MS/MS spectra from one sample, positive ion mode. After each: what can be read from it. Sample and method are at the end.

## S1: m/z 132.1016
67.054[104] [C5H7+ (CH7NO2 lost)]
85.065[398] [C5H9O+ (CH5NO lost)]
86.096[999] [C5H12N+ (CH2O2 lost)]
87.100[66]
113.060[127]
-> C6H14NO2+; most likely C6H13NO2 as [M+H]+. No structure assigned. Retention time: 2.0 min.
Possible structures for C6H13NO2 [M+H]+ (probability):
  27% Leucine, CC(C)CC(N)C(=O)O
  5% Isoleucine, CCC(C)C(N)C(=O)O
  68% not listed

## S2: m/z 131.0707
67.054[278] [C5H7+ (CH2O2 + H2O lost)]
71.049[39]
85.065[999] [C5H9O+ (CH2O2 lost)]
86.068[81]
95.049[108] [C6H7O+ (2 H2O lost)]
113.060[293] [C6H9O2+ (H2O lost)]
114.063[43]
-> C6H11O3+; most likely C6H10O3 as [M+H]+. No structure assigned. Retention time: 2.1 min.

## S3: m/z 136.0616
65.013[60] [C3HN2+ (C2H5N3 lost)]
92.025[108] [C4H2N3+ (CH4N2 lost)]
94.040[49] [C4H4N3+ (CH2N2 lost)]
119.035[178] [C5H3N4+ (NH3 lost)]
136.062[999] [precursor]
-> The ion is C5H6N5+. Retention time: 2.8 min.

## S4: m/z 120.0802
65.038[53] [C5H5+ (C3H5N lost)]
77.038[292] [C6H5+ (C2H5N lost)]
78.984[224]
91.054[160] [C7H7+ (CH3N lost)]
93.070[74] [C7H9+ (HCN lost)]
103.055[526] [C8H7+ (NH3 lost)]
105.044[62]
120.081[999] [precursor]
-> The ion is C8H10N+. Possibly formed in the source. Retention time: 3.3 min.

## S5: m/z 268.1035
110.035[127] [C4H4N3O+ (C6H10N2O3 lost)]
117.054[47] [C5H9O3+ (C5H5N5O lost)]
131.002[46]
135.031[265] [C5H3N4O+ (C5H11NO3 lost)]
152.057[999] [C5H6N5O+ (C5H8O3 lost)]
153.042[46]
153.060[82]
177.008[95]
-> Best ion formula, uncertain: C10H14N5O4+. Retention time: 3.6 min.

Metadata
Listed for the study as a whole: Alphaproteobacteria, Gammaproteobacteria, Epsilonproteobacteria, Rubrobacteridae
Acquired on: maXis
Method: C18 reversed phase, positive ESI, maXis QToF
Extract: acetone extract of biomass
Material: bacterial cells
Data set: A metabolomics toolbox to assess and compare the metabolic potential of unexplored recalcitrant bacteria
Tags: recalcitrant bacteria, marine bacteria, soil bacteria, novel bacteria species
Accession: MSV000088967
